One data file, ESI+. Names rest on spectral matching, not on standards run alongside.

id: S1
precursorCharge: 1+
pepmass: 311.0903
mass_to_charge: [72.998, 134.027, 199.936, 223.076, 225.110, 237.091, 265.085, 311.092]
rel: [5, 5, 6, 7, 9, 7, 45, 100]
assignment: [null, null, null, "C15H11O2+ loss of C3H4O3", null, "C16H13O2+ loss of C2H2O3", "C17H13O3+ loss of CH2O2", "C18H15O5+ (precursor)"]
Call: Composition C18H15O5+; not identified further. Estimated probability 0.98. It comes off at 2.9 min.

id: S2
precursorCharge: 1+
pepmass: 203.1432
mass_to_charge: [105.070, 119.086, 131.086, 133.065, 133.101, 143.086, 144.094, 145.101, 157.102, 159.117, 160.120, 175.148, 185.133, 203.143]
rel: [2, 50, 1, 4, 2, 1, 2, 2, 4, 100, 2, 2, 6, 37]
assignment: [null, "C9H11+ loss of C5H8O", null, null, null, null, null, null, null, "C12H15+ loss of C2H4O", null, null, "C14H17+ loss of H2O", "C14H19O+ (precursor)"]
Call: Composition C14H19O+; not identified further. Possibly formed in the source. Estimated probability 0.99. It comes off at 3.0 min.

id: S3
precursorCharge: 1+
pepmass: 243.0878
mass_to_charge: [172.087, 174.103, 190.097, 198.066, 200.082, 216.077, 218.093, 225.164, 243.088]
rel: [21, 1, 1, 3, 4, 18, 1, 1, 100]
assignment: ["C10H10N3+ loss of C2HNO2", null, null, "C11H8N3O+ loss of CH3NO", "C11H10N3O+ loss of HNCO", "C11H10N3O2+ loss of HCN", null, null, "C12H11N4O2+ (precursor)"]
Call: Putatively lumichrome (C12H10N4O2, [M+H]+): Cc1cc2nc3nc(O)nc(O)c3nc2cc1C. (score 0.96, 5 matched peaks). It comes off at 3.2 min.

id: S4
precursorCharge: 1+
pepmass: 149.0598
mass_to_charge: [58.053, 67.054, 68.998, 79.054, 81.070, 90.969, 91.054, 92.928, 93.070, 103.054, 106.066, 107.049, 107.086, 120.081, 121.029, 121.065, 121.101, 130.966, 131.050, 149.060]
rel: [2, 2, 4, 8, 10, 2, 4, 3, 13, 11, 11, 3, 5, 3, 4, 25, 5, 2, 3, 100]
assignment: [null, "C5H7+ loss of C4H2O2", "C3HO2+ loss of C6H8", "C6H7+ loss of C3H2O2", null, null, "C7H7+ loss of C2H2O2", null, "C7H9+ loss of C2O2", "C8H7+ loss of CH2O2", null, "C7H7O+ loss of C2H2O", null, null, "C7H5O2+ loss of C2H4", "C8H9O+ loss of CO", null, null, "C9H7O+ loss of H2O", "C9H9O2+ (precursor)"]
Call: Formula only (level 4): ion C9H9O2+; adduct uncertain. It comes off at 3.0 min.

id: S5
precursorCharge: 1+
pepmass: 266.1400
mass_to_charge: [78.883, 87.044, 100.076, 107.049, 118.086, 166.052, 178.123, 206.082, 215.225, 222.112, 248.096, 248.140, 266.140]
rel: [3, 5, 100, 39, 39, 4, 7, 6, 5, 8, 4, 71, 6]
assignment: [null, "C4H7O2+", "C5H10NO+", "C7H7O+", "C5H12NO2+", null, "C11H16NO+ loss of C3H4O3", "C11H12NO3+ loss of C3H8O", null, "C12H16NO3+ loss of C2H4O", null, null, "C14H20NO4+ (precursor)"]
Call: Composition C14H20NO4+; not identified further. Estimated probability 1.00. It comes off at 2.9 min.

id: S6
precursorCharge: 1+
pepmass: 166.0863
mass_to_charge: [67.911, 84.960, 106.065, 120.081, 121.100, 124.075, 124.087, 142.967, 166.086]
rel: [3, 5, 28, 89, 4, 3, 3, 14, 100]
assignment: [null, null, "C7H8N+ loss of C2H4O2", "C8H10N+ loss of CH2O2", null, null, null, null, "C9H12NO2+ (precursor)"]
Call: Ion C9H12NO2+, likely [M+H]+ of C9H11NO2; structure open. Estimated probability 0.96. It comes off at 3.1 min.
Ranked candidates for C9H11NO2 [M+H]+: 3-(3-aminophenyl)propanoic acid, Nc1cccc(CCC(=O)O)c1, p=0.34; 3-(4-Aminophenyl)propionic acid, Nc1ccc(CCC(=O)O)cc1, p=0.04; not listed, p=0.62

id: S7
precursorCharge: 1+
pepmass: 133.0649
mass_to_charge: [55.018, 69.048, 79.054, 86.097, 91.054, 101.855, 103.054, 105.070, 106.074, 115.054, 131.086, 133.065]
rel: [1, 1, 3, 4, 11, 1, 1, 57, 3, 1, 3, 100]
assignment: [null, null, "C6H7+ loss of C3H2O", null, "C7H7+ loss of C2H2O", null, null, "C8H9+ loss of CO", null, null, null, "C9H9O+ (precursor)"]
Call: Composition C9H9O+; not identified further. Estimated probability 1.00. It comes off at 3.2 min.

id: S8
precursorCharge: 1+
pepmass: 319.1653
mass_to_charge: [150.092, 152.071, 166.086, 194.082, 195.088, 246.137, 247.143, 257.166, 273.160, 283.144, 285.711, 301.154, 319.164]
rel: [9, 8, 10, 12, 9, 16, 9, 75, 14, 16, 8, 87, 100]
assignment: ["C9H12NO+", "C8H10NO2+", "C9H12NO2+", "C10H12NO3+", "C10H13NO3+•", "C14H18N2O2+•", null, "C16H21N2O+ loss of CH2O3", "C16H21N2O2+ loss of CH2O2", "C17H19N2O2+ loss of 2 H2O", null, "C17H21N2O3+ loss of H2O", "C17H23N2O4+ (precursor)"]
Call: Best ion formula, uncertain: C17H23N2O4+. Estimated probability 0.53. It comes off at 3.1 min.
Ranked candidates for C17H22N2O4 [M+H]+: CCc1c(Cc2[nH]c(C(=O)O)c(C)c2CC)[nH]c(C(=O)O)c1C, p=0.15; Cc1[nH]c(C(=O)O)c(C)c1CCCc1c(C)[nH]c(C(=O)O)c1C, p=0.04; not listed, p=0.81

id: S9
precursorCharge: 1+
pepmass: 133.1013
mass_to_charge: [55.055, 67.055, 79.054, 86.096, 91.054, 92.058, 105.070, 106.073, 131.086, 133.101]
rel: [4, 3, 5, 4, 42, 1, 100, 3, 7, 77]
assignment: ["C4H7+ loss of C6H6", null, "C6H7+ loss of C4H6", null, "C7H7+ loss of C3H6", null, "C8H9+ loss of C2H4", null, null, "C10H13+ (precursor)"]
Call: Composition C10H13+; not identified further. Estimated probability 1.00. It comes off at 3.2 min.

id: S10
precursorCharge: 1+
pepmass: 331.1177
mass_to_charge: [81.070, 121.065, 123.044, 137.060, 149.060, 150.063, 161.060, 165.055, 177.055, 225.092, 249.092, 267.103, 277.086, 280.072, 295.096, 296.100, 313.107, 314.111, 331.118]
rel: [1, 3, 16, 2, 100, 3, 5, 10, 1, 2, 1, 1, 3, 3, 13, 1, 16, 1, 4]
assignment: [null, null, "C7H7O2+", null, "C9H9O2+", null, "C10H9O2+", "C9H9O3+", null, null, null, null, null, null, "C18H15O4+ loss of 2 H2O", null, "C18H17O5+ loss of H2O", null, "C18H19O6+ (precursor)"]
Call: Ion C18H19O6+, likely [M+H]+ of C18H18O6; structure open. Class: Furanoid lignans. Estimated probability 0.99. It comes off at 3.0 min.
Ranked candidates for C18H18O6 [M+H]+: 3,4-bis[(3,4-dihydroxyphenyl)methyl]oxolan-2-one, O=C1OCC(Cc2ccc(O)c(O)c2)C1Cc1ccc(O)c(O)c1, p=0.13; O=C1OCC(Cc2cc(O)cc(O)c2)C1Cc1cc(O)cc(O)c1 (in silico), p=0.06; not listed, p=0.81

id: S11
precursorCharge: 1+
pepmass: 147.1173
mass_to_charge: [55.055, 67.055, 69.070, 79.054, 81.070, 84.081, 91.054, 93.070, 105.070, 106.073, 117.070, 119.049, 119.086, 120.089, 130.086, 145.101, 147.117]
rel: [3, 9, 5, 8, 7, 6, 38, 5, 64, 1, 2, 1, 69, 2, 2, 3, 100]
assignment: ["C4H7+ loss of C7H8", "C5H7+ loss of C6H8", "C5H9+ loss of C6H6", "C6H7+ loss of C5H8", "C6H9+ loss of C5H6", null, "C7H7+ loss of C4H8", "C7H9+ loss of C4H6", "C8H9+ loss of C3H6", null, null, null, "C9H11+ loss of C2H4", null, null, null, "C11H15+ (precursor)"]
Call: Composition C11H15+; not identified further. Estimated probability 1.00. It comes off at 3.4 min.

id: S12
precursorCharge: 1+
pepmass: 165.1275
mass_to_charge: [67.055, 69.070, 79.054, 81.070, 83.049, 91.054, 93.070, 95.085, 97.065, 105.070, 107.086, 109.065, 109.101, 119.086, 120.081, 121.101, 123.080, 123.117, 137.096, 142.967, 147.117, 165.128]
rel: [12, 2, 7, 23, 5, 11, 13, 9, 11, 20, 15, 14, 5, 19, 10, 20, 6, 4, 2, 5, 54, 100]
assignment: ["C5H7+ loss of C6H10O", null, "C6H7+ loss of C5H10O", "C6H9+ loss of C5H8O", "C5H7O+ loss of C6H10", "C7H7+ loss of C4H10O", "C7H9+ loss of C4H8O", "C7H11+ loss of C4H6O", "C6H9O+ loss of C5H8", "C8H9+ loss of C3H8O", "C8H11+ loss of C3H6O", "C7H9O+ loss of C4H8", "C8H13+ loss of C3H4O", "C9H11+ loss of C2H6O", null, "C9H13+ loss of C2H4O", "C8H11O+ loss of C3H6", "C9H15+ loss of C2H2O", null, null, "C11H15+ loss of H2O", "C11H17O+ (precursor)"]
Call: Level 4: C11H17O+. It comes off at 3.4 min.

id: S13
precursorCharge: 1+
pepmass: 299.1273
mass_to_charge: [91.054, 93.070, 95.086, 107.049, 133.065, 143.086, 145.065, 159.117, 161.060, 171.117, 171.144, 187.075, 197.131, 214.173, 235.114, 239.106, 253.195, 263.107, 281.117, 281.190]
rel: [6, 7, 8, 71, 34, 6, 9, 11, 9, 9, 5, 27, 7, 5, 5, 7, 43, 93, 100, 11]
assignment: [null, null, null, "C7H7O+", "C9H9O+", null, "C10H9O+", null, "C10H9O2+", null, null, "C12H11O2+", null, null, null, "C16H15O2+ loss of C2H4O2", null, "C18H15O2+ loss of 2 H2O", "C18H17O3+ loss of H2O", null]
Call: C18H18O4, [M+H]+: Enterolactone or an isomer (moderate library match). c1cc(O)cc(CC2COC(=O)C2Cc2cccc(O)c2)c1. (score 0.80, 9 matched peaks). It comes off at 3.3 min.

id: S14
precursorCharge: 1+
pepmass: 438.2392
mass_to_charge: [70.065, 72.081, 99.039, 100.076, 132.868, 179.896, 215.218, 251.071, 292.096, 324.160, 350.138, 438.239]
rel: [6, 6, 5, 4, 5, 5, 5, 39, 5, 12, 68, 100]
assignment: ["C4H8N+", "C4H10N+", null, "C5H10NO+", null, null, null, "C16H11O3+", null, "C20H22NO3+", "C21H20NO4+ loss of C4H12N2", "C25H32N3O4+ (precursor)"]
Call: Ion C25H32N3O4+, likely [M+H]+ of C25H31N3O4; structure open. Estimated probability 0.90. It comes off at 2.9 min.

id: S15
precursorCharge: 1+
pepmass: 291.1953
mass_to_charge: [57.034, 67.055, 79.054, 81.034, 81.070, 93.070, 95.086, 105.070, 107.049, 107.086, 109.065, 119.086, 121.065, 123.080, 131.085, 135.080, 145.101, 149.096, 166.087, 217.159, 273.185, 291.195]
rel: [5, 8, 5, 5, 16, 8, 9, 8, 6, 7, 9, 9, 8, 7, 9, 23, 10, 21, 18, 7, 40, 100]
assignment: ["C3H5O+", "C5H7+", "C6H7+", "C5H5O+", "C6H9+", "C7H9+", "C7H11+", "C8H9+", "C7H7O+", "C8H11+", "C7H9O+", "C9H11+", "C8H9O+", "C8H11O+", "C10H11+", "C9H11O+", "C11H13+", "C10H13O+", null, "C15H21O+ loss of C3H6O2", "C18H25O2+ loss of H2O", "C18H27O3+ (precursor)"]
Call: Composition C18H27O3+; not identified further. Estimated probability 1.00. It comes off at 3.2 min.

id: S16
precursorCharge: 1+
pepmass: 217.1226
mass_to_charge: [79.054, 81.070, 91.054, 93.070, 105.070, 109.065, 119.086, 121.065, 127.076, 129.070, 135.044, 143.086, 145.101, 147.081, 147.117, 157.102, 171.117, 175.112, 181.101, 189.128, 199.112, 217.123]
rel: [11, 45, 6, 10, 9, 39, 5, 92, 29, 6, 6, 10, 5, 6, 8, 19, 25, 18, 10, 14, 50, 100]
assignment: ["C6H7+", "C6H9+", "C7H7+", "C7H9+", "C8H9+", "C7H9O+", "C9H11+ loss of C5H6O2", "C8H9O+ loss of C6H8O", "C7H11O2+ loss of C7H6", "C10H9+ loss of C4H8O2", "C8H7O2+ loss of C6H10", "C11H11+ loss of C3H6O2", "C11H13+ loss of C3H4O2", "C10H11O+ loss of C4H6O", "C11H15+ loss of C3H2O2", "C12H13+ loss of C2H4O2", "C13H15+ loss of CH2O2", "C12H15O+ loss of C2H2O", "C14H13+ loss of 2 H2O", "C13H17O+ loss of CO", "C14H15O+ loss of H2O", "C14H17O2+ (precursor)"]
Call: Composition C14H17O2+; not identified further. Estimated probability 0.99. It comes off at 3.2 min.

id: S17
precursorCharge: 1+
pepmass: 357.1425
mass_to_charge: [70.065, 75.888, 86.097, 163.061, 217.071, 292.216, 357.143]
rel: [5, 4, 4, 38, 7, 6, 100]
assignment: ["C4H8N+", null, "C5H12N+", "C6H11O5+", "C10H12NNaO3+•", null, "C17H22N2NaO5+ (precursor)"]
Call: Composition C17H22N2NaO5+; not identified further. This ion alone may not settle the call. Estimated probability 0.90. It comes off at 2.9 min.

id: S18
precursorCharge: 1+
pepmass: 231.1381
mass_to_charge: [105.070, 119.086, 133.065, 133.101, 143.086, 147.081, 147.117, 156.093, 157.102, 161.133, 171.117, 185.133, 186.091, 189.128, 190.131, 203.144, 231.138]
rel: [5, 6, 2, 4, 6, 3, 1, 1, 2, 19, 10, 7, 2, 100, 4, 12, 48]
assignment: ["C8H9+", "C9H11+", null, null, "C11H11+ loss of C4H8O2", null, null, null, null, "C12H17+ loss of C3H2O2", "C13H15+ loss of C2H4O2", "C14H17+ loss of CH2O2", null, "C13H17O+ loss of C2H2O", null, "C14H19O+ loss of CO", "C15H19O2+ (precursor)"]
Call: Composition C15H19O2+; not identified further. Estimated probability 1.00. It comes off at 3.0 min.

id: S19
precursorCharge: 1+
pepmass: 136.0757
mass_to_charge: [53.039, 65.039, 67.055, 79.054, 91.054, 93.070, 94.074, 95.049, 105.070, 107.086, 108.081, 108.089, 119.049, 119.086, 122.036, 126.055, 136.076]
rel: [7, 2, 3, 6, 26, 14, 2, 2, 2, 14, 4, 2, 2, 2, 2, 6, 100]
assignment: ["C4H5+ loss of C4H5NO", "C5H5+ loss of C3H5NO", "C5H7+ loss of C3H3NO", "C6H7+ loss of C2H3NO", "C7H7+ loss of CH3NO", "C7H9+ loss of HNCO", null, "C6H7O+ loss of C2H3N", null, null, "C7H10N+ loss of CO", null, "C8H7O+ loss of NH3", null, null, null, "C8H10NO+ (precursor)"]
Call: Composition C8H10NO+; not identified further. Estimated probability 1.00. It comes off at 3.2 min.

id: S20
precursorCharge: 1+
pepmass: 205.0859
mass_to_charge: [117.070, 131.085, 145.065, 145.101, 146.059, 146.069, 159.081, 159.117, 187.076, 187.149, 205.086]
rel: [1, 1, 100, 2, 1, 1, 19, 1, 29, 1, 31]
assignment: [null, null, "C10H9O+ loss of C2H4O2", null, null, null, "C11H11O+ loss of CH2O2", null, "C12H11O2+ loss of H2O", null, "C12H13O3+ (precursor)"]
Call: Composition C12H13O3+; not identified further. Estimated probability 1.00. It comes off at 3.3 min.

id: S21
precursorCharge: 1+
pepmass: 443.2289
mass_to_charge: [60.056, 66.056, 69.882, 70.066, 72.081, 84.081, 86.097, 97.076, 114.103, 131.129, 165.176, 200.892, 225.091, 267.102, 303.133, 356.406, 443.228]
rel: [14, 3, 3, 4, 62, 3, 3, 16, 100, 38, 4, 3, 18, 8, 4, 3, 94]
assignment: [null, null, null, "C4H8N+", "C4H10N+", null, null, "C5H9N2+", "C5H12N3+", "C5H15N4+", null, null, "C15H13O2+", "C17H15O3+", "C16H19N2O4+", null, "C23H31N4O5+ (precursor)"]
Call: Ion C23H31N4O5+, likely [M+H]+ of C23H30N4O5; structure open. Estimated probability 0.97. It comes off at 3.1 min.

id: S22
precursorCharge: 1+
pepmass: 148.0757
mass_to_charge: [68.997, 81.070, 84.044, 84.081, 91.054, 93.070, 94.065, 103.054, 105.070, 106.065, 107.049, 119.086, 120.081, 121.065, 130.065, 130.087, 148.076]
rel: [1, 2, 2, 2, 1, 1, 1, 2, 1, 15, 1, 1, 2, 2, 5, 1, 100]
assignment: [null, "C6H9+ loss of C3HNO", "C4H6NO+ loss of C5H4", null, "C7H7+ loss of C2H3NO", "C7H9+ loss of C2HNO", "C6H8N+ loss of C3H2O", "C8H7+ loss of CH3NO", "C8H9+ loss of HNCO", "C7H8N+ loss of C2H2O", null, null, "C8H10N+ loss of CO", "C8H9O+ loss of HCN", "C9H8N+ loss of H2O", null, "C9H10NO+ (precursor)"]
Call: Composition C9H10NO+; not identified further. Estimated probability 1.00. It comes off at 3.0 min.

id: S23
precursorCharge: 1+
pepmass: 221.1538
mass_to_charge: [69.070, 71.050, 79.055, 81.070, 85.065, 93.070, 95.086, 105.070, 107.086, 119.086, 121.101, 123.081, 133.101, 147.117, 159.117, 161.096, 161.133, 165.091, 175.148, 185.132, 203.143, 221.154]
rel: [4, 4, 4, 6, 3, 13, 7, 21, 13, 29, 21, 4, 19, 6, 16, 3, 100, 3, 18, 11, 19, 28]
assignment: ["C5H9+", "C4H7O+", null, "C6H9+", null, "C7H9+", "C7H11+", "C8H9+", "C8H11+", "C9H11+", "C9H13+", null, "C10H13+ loss of C4H8O2", "C11H15+ loss of C3H6O2", "C12H15+ loss of C2H6O2", null, "C12H17+ loss of C2H4O2", null, "C13H19+ loss of CH2O2", "C14H17+ loss of 2 H2O", "C14H19O+ loss of H2O", "C14H21O2+ (precursor)"]
Call: Ion C14H21O2+, likely [M+H]+ of C14H20O2; structure open. Estimated probability 0.85. It comes off at 3.0 min.

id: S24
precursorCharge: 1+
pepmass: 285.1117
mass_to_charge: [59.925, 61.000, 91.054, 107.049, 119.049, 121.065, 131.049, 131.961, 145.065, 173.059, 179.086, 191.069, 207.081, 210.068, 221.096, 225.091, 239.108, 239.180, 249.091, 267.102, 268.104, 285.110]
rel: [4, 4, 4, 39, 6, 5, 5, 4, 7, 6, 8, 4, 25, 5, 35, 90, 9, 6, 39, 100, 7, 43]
assignment: [null, null, null, "C7H7O+", "C8H7O+", "C8H9O+", "C9H7O+", null, "C10H9O+", "C11H9O2+", "C14H11+", null, "C15H11O+ loss of C2H6O3", null, "C16H13O+ loss of CH2O2 + H2O", "C15H13O2+ loss of C2H4O2", "C16H15O2+ loss of CH2O2", null, "C17H13O2+ loss of 2 H2O", "C17H15O3+ loss of H2O", null, "C17H17O4+ (precursor)"]
Call: Ion C17H17O4+, likely [M+H]+ of C17H16O4; structure open. Estimated probability 0.95. It comes off at 3.3 min.

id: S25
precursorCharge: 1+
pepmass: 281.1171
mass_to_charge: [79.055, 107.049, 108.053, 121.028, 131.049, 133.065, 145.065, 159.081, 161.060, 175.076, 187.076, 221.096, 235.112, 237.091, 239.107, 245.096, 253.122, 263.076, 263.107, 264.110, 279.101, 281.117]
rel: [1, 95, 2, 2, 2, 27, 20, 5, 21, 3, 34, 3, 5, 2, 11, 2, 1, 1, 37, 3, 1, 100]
assignment: [null, "C7H7O+", null, null, null, "C9H9O+", "C10H9O+", "C11H11O+", "C10H9O2+", null, "C12H11O2+ loss of C6H6O", null, "C17H15O+ loss of CH2O2", null, "C16H15O2+ loss of C2H2O", null, null, null, "C18H15O2+ loss of H2O", null, null, "C18H17O3+ (precursor)"]
Call: Composition C18H17O3+; not identified further. Estimated probability 1.00. It comes off at 3.2 min.

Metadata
Species: Mus musculus
Instrument: Q Exactive
Run details: method: C18 reverse phase, positive mode, Q Exactive; strain: C57BL/6N; treatment: vehicle (borate-buffered saline); latitude and longitude as deposited: 40.10 N, 107.25 W; time: day -1; material: feces; setting: chronic disruption of rhythms; social defeat: SD
Project: ONR Primary - Stool
Accession: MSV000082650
